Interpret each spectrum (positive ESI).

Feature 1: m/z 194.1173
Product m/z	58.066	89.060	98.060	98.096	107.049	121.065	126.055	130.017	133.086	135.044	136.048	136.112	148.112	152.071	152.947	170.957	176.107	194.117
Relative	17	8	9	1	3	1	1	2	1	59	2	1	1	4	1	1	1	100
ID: The ion is C11H16NO2+. Retention time: 5.3 min.
Annotated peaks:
- 58.066 C3H8N+
- 98.060 C5H8NO+
- 107.049 C7H7O+
- 135.044 C8H7O2+
- 152.071 C8H10NO2+
- 194.117 precursor
Chance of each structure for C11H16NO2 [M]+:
- C[N+](C)(C)CC(=O)c1ccc(O)cc1 (in silico), p=0.06
- (4-carboxyphenyl)methyl-trimethylazanium, C[N+](C)(C)Cc1ccc(C(=O)O)cc1, p=0.04
- none of these, p=0.90

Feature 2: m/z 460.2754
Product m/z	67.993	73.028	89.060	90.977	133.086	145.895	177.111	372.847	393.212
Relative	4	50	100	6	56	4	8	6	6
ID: Ion C19H42NO11+, likely [M+NH4]+ of C19H38O11; structure open. Likely class: Carboxylic acids and derivatives. Retention time: 6.0 min.
Annotated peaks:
- 73.028 C3H5O2+
- 89.060 C4H9O2+
- 133.086 C6H13O3+
- 177.111 C8H17O4+
- 393.212 C18H33O9+
Chance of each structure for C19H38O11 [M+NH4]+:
- O=COCCOCCOCCOCCOCCOCCOCCOCCOCCO (in silico), p=0.21
- none of these, p=0.79

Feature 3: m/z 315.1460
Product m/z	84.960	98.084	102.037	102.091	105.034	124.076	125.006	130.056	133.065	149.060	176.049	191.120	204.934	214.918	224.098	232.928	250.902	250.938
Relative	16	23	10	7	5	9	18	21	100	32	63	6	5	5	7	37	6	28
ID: No annotation. Retention time: 5.2 min.

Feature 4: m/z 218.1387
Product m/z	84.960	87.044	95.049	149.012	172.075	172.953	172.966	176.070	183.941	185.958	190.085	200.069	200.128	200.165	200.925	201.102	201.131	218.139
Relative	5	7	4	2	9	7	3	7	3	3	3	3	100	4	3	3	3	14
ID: The ion is C10H20NO4+. Retention time: 5.8 min.
Annotated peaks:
- 87.044 C4H7O2+
- 200.128 C10H18NO3+
- 218.139 precursor

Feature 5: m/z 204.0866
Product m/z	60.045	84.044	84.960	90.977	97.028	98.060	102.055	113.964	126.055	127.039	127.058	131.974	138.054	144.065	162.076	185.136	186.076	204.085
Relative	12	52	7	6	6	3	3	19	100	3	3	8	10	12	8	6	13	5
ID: The ion is C8H14NO5+. Retention time: 5.8 min.
Annotated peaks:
- 60.045 C2H6NO+
- 84.044 C4H6NO+
- 97.028 C5H5O2+
- 126.055 C6H8NO2+
- 138.054 C7H8NO2+
- 144.065 C6H10NO3+
- 162.076 C6H12NO4+
- 186.076 C8H12NO4+
- 204.085 precursor

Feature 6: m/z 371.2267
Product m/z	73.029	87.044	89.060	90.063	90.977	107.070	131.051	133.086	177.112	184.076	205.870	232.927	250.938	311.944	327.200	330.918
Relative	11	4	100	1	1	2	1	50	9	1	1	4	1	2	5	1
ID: [M+H]+ of C16H34O9: Octaethylene glycol, OCCOCCOCCOCCOCCOCCOCCOCCO. Likely class: Organooxygen compounds. Retention time: 5.1 min.
Annotated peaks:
- 73.029 C3H5O2+
- 89.060 C4H9O2+ from *CCOCCO
- 133.086 C6H13O3+ from *CCOCCOCCO
- 177.112 C8H17O4+ from *CCOCCOCCOCCO
- 327.200 C14H31O8+
Chance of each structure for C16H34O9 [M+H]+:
- Octaethylene glycol, OCCOCCOCCOCCOCCOCCOCCOCCO, p=0.91
- none of these, p=0.09

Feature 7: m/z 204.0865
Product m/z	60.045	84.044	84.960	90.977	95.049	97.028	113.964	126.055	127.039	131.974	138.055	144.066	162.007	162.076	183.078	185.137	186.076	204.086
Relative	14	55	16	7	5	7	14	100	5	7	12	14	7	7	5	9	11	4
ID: The ion is C8H14NO5+. Retention time: 4.8 min.
Annotated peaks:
- 60.045 C2H6NO+
- 84.044 C4H6NO+
- 95.049 C6H7O+
- 97.028 C5H5O2+
- 126.055 C6H8NO2+
- 127.039 C6H7O3+
- 138.055 C7H8NO2+
- 144.066 C6H10NO3+
- 162.076 C6H12NO4+
- 186.076 C8H12NO4+
- 204.086 precursor

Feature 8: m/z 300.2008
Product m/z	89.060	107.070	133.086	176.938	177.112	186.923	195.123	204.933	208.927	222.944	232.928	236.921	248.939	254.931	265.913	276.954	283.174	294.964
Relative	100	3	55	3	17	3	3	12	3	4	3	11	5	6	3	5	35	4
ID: [M+NH4]+ of C12H26O7: Hexaethylene glycol, OCCOCCOCCOCCOCCOCCO. Retention time: 3.9 min.
Annotated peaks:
- 89.060 C4H9O2+ from *CCOCCO
- 133.086 C6H13O3+ from *CCOCCOCCO
- 283.174 C12H27O7+
Chance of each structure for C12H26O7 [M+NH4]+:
- Hexaethylene glycol, OCCOCCOCCOCCOCCOCCO, p=0.91
- none of these, p=0.09

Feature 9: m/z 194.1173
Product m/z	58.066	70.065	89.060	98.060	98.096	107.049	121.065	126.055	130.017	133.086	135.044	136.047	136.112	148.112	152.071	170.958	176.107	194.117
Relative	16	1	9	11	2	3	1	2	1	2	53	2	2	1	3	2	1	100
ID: The ion is C11H16NO2+. Retention time: 4.3 min.
Annotated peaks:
- 58.066 C3H8N+
- 98.060 C5H8NO+
- 107.049 C7H7O+
- 135.044 C8H7O2+
- 152.071 C8H10NO2+
- 194.117 precursor
Chance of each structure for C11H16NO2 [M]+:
- C[N+](C)(C)CC(=O)c1ccc(O)cc1 (in silico), p=0.06
- (4-carboxyphenyl)methyl-trimethylazanium, C[N+](C)(C)Cc1ccc(C(=O)O)cc1, p=0.04
- none of these, p=0.90

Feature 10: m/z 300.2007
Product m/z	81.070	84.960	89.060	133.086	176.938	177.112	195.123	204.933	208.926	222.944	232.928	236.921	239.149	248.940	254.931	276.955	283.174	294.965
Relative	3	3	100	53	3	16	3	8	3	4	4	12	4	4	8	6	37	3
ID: [M+NH4]+ of C12H26O7: Hexaethylene glycol, OCCOCCOCCOCCOCCOCCO. Likely class: Organooxygen compounds. Retention time: 4.4 min.
Annotated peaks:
- 89.060 C4H9O2+ from *CCOCCO
- 133.086 C6H13O3+ from *CCOCCOCCO
- 283.174 C12H27O7+
Chance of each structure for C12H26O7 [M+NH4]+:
- Hexaethylene glycol, OCCOCCOCCOCCOCCOCCO, p=0.91
- none of these, p=0.09

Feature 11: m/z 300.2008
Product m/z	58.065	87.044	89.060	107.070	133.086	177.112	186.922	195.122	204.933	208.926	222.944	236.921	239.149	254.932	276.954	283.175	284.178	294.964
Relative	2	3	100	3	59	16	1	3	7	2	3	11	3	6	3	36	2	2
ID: [M+NH4]+ of C12H26O7: Hexaethylene glycol, OCCOCCOCCOCCOCCOCCO. Likely class: Organooxygen compounds. Retention time: 5.5 min.
Annotated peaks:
- 89.060 C4H9O2+ from *CCOCCO
- 133.086 C6H13O3+ from *CCOCCOCCO
- 283.175 C12H27O7+
Chance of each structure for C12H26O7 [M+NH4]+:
- Hexaethylene glycol, OCCOCCOCCOCCOCCOCCO, p=0.92
- none of these, p=0.08

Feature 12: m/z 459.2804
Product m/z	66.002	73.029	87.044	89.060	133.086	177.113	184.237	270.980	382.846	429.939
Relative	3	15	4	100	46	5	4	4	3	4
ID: [M+H]+ of C20H42O11: decaethylene glycol, OCCOCCOCCOCCOCCOCCOCCOCCOCCOCCO. Likely class: Organooxygen compounds. Retention time: 4.4 min.
Annotated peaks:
- 73.029 C3H5O2+
- 87.044 C4H7O2+
- 89.060 C4H9O2+ from *CCOCCO
- 133.086 C6H13O3+ from *CCOCCOCCO
- 177.113 C8H17O4+ from *CCOCCOCCOCCO
Chance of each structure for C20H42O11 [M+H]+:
- decaethylene glycol, OCCOCCOCCOCCOCCOCCOCCOCCOCCOCCO, p=0.91
- none of these, p=0.09

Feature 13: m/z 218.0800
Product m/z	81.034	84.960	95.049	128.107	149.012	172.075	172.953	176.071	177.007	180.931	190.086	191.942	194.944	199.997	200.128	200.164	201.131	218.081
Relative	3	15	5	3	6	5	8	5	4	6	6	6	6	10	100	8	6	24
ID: No confident match or formula. Retention time: 3.9 min.

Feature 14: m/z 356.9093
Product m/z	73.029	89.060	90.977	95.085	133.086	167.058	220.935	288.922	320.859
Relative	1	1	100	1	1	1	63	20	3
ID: No confident match or formula. Retention time: 6.2 min.

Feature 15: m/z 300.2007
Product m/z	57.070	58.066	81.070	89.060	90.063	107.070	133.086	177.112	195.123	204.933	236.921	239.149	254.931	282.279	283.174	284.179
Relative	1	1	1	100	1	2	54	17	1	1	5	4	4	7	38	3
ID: [M+NH4]+ of C12H26O7: Hexaethylene glycol, OCCOCCOCCOCCOCCOCCO. Likely class: Organooxygen compounds. Retention time: 6.5 min.
Annotated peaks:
- 89.060 C4H9O2+ from *CCOCCO
- 133.086 C6H13O3+ from *CCOCCOCCO
- 239.149 C10H23O6+ from *OCCOCCOCCOCCOCCO
- 283.174 C12H27O7+
Chance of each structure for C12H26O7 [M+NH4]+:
- Hexaethylene glycol, OCCOCCOCCOCCOCCOCCO, p=0.94
- none of these, p=0.06

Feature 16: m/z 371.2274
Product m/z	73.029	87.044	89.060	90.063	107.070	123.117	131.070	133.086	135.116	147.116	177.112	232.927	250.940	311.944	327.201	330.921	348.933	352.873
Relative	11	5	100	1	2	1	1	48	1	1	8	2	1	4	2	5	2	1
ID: [M+H]+ of C16H34O9: Octaethylene glycol, OCCOCCOCCOCCOCCOCCOCCOCCO. Likely class: Organooxygen compounds. Retention time: 4.1 min.
Annotated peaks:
- 73.029 C3H5O2+
- 87.044 C4H7O2+
- 89.060 C4H9O2+ from *CCOCCO
- 133.086 C6H13O3+ from *CCOCCOCCO
- 177.112 C8H17O4+ from *CCOCCOCCOCCO
Chance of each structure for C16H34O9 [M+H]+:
- Octaethylene glycol, OCCOCCOCCOCCOCCOCCOCCOCCO, p=0.91
- none of these, p=0.09

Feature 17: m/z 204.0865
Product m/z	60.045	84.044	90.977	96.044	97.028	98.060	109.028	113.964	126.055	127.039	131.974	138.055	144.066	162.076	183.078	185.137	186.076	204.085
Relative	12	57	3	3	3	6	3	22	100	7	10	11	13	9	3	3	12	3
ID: The ion is C8H14NO5+. Retention time: 6.3 min.
Annotated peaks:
- 60.045 C2H6NO+
- 84.044 C4H6NO+
- 98.060 C5H8NO+
- 126.055 C6H8NO2+
- 127.039 C6H7O3+
- 138.055 C7H8NO2+
- 144.066 C6H10NO3+
- 162.076 C6H12NO4+
- 186.076 C8H12NO4+
- 204.085 precursor

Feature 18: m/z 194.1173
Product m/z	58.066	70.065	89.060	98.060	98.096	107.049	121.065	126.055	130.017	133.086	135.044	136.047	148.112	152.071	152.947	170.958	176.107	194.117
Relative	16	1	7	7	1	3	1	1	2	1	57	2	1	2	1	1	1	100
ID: The ion is C11H16NO2+. Retention time: 5.8 min.
Annotated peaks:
- 58.066 C3H8N+
- 98.060 C5H8NO+
- 107.049 C7H7O+
- 135.044 C8H7O2+
- 194.117 precursor
Chance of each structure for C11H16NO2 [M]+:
- C[N+](C)(C)CC(=O)c1ccc(O)cc1 (in silico), p=0.06
- (4-carboxyphenyl)methyl-trimethylazanium, C[N+](C)(C)Cc1ccc(C(=O)O)cc1, p=0.04
- none of these, p=0.90

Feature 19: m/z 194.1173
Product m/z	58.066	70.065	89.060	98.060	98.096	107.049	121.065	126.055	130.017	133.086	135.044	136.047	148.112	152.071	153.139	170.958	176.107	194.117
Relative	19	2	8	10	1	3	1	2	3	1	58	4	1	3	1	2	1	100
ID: The ion is C11H16NO2+. Retention time: 4.8 min.
Annotated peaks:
- 58.066 C3H8N+
- 98.060 C5H8NO+
- 107.049 C7H7O+
- 135.044 C8H7O2+
- 152.071 C8H10NO2+
- 194.117 precursor
Chance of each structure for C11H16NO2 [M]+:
- C[N+](C)(C)CC(=O)c1ccc(O)cc1 (in silico), p=0.06
- (4-carboxyphenyl)methyl-trimethylazanium, C[N+](C)(C)Cc1ccc(C(=O)O)cc1, p=0.04
- none of these, p=0.90

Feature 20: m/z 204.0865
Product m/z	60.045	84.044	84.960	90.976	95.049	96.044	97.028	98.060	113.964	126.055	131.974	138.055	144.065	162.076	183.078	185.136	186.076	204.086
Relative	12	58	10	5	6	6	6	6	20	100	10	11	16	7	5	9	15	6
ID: The ion is C8H14NO5+. Retention time: 5.3 min.
Annotated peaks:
- 60.045 C2H6NO+
- 84.044 C4H6NO+
- 95.049 C6H7O+
- 96.044 C5H6NO+
- 97.028 C5H5O2+
- 98.060 C5H8NO+
- 126.055 C6H8NO2+
- 138.055 C7H8NO2+
- 144.065 C6H10NO3+
- 162.076 C6H12NO4+
- 186.076 C8H12NO4+
- 204.086 precursor

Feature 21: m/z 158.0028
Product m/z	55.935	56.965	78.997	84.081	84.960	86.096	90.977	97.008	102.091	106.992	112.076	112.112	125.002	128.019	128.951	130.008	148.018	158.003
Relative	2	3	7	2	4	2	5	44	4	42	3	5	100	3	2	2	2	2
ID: Unassigned. Retention time: 5.2 min.

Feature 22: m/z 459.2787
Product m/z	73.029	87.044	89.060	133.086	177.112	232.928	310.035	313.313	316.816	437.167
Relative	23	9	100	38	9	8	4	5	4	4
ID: [M+H]+ of C20H42O11: decaethylene glycol, OCCOCCOCCOCCOCCOCCOCCOCCOCCOCCO. Likely class: Organooxygen compounds. Retention time: 4.9 min.
Annotated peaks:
- 73.029 C3H5O2+
- 87.044 C4H7O2+
- 89.060 C4H9O2+ from *CCOCCO
- 133.086 C6H13O3+ from *CCOCCOCCO
- 177.112 C8H17O4+ from *CCOCCOCCOCCO
Chance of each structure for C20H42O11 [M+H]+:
- decaethylene glycol, OCCOCCOCCOCCOCCOCCOCCOCCOCCOCCO, p=0.91
- none of these, p=0.09

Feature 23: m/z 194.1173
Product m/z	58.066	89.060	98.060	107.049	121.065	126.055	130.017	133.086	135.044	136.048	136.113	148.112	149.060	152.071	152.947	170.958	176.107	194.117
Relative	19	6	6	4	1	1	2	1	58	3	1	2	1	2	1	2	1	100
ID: The ion is C11H16NO2+. Retention time: 6.3 min.
Annotated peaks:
- 58.066 C3H8N+
- 98.060 C5H8NO+
- 107.049 C7H7O+
- 135.044 C8H7O2+
- 194.117 precursor
Chance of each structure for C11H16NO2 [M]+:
- C[N+](C)(C)CC(=O)c1ccc(O)cc1 (in silico), p=0.06
- (4-carboxyphenyl)methyl-trimethylazanium, C[N+](C)(C)Cc1ccc(C(=O)O)cc1, p=0.04
- none of these, p=0.90

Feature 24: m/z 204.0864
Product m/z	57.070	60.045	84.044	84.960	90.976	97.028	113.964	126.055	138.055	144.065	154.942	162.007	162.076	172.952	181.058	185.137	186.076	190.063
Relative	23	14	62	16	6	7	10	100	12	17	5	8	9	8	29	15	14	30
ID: The ion is C8H14NO5+. Retention time: 4.3 min.
Annotated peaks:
- 57.070 C4H9+
- 60.045 C2H6NO+
- 84.044 C4H6NO+
- 97.028 C5H5O2+
- 126.055 C6H8NO2+
- 138.055 C7H8NO2+
- 144.065 C6H10NO3+
- 162.076 C6H12NO4+
- 186.076 C8H12NO4+
Chance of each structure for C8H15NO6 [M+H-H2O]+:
- N-acetylglucosamine, CC(=O)NC1C(O)OC(CO)C(O)C1O, p=0.15
- none of these, p=0.85

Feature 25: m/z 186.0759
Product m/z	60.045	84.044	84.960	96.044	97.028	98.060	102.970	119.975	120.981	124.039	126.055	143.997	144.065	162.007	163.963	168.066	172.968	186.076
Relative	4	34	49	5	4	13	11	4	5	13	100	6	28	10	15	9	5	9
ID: The ion is C8H12NO4+. Retention time: 5.6 min.
Annotated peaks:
- 60.045 C2H6NO+
- 84.044 C4H6NO+
- 96.044 C5H6NO+
- 97.028 C5H5O2+
- 98.060 C5H8NO+
- 124.039 C6H6NO2+
- 126.055 C6H8NO2+
- 144.065 C6H10NO3+
- 168.066 C8H10NO3+
- 186.076 precursor
Chance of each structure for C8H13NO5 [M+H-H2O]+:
- CC(=O)NC1C2OCC(O2)C(O)C1O, p=0.16
- none of these, p=0.84

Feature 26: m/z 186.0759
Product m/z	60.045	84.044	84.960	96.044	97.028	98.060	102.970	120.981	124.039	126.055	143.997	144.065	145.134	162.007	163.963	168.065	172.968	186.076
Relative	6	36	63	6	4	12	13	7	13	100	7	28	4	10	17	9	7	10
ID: The ion is C8H12NO4+. Retention time: 5.1 min.
Annotated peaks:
- 60.045 C2H6NO+
- 84.044 C4H6NO+
- 96.044 C5H6NO+
- 97.028 C5H5O2+
- 98.060 C5H8NO+
- 124.039 C6H6NO2+
- 126.055 C6H8NO2+
- 144.065 C6H10NO3+
- 168.065 C8H10NO3+
- 186.076 precursor
Chance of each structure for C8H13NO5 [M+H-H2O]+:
- CC(=O)NC1C2OCC(O2)C(O)C1O, p=0.16
- none of these, p=0.84

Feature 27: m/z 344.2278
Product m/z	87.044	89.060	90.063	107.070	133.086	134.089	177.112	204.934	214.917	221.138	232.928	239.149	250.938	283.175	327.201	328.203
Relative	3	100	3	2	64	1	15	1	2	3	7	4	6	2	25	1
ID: [M+NH4]+ of C14H30O8: heptaethylene glycol, OCCOCCOCCOCCOCCOCCOCCO. Likely class: Organooxygen compounds. Retention time: 6.0 min.
Annotated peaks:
- 89.060 C4H9O2+ from *CCOCCO
- 133.086 C6H13O3+ from *CCOCCOCCO
- 177.112 C8H17O4+ from *CCOCCOCCOCCO
- 239.149 C10H23O6+ from *OCCOCCOCCOCCOCCO
- 327.201 C14H31O8+
Chance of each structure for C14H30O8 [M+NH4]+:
- heptaethylene glycol, OCCOCCOCCOCCOCCOCCOCCO, p=0.96
- none of these, p=0.04

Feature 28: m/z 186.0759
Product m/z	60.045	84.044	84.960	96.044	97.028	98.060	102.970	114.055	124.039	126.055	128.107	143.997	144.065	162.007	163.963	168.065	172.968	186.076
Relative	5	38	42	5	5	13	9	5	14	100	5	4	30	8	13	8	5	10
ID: The ion is C8H12NO4+. Retention time: 6.1 min.
Annotated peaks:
- 60.045 C2H6NO+
- 84.044 C4H6NO+
- 96.044 C5H6NO+
- 97.028 C5H5O2+
- 98.060 C5H8NO+
- 114.055 C5H8NO2+
- 124.039 C6H6NO2+
- 126.055 C6H8NO2+
- 144.065 C6H10NO3+
- 168.065 C8H10NO3+
- 186.076 precursor
Chance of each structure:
- CC(=O)NC1C2OCC(O2)C(O)C1O as [M+H-H2O]+, p=0.06
- N-acetylglucosamine, CC(=O)NC1C(O)OC(CO)C(O)C1O as [M+H-2H2O]+, p=0.05
- CC(=O)NC1=CC(O)C(CO)OC1O as [M+H-H2O]+, p=0.03
- none of these, p=0.86

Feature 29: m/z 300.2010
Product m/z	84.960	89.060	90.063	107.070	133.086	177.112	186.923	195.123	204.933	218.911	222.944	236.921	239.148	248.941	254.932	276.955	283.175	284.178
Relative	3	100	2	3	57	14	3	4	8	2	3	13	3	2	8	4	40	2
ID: [M+NH4]+ of C12H26O7: Hexaethylene glycol, OCCOCCOCCOCCOCCOCCO. Retention time: 4.9 min.
Annotated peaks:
- 89.060 C4H9O2+ from *CCOCCO
- 133.086 C6H13O3+ from *CCOCCOCCO
- 283.175 C12H27O7+
Chance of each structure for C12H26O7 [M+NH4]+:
- Hexaethylene glycol, OCCOCCOCCOCCOCCOCCO, p=0.92
- none of these, p=0.08

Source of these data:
Mass spectrometer: Q Exactive
Study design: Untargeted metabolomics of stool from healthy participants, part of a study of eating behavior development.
Run type: blank
Method: C18 RP-UHPLC, Q Exactive, positive mode
Dataset: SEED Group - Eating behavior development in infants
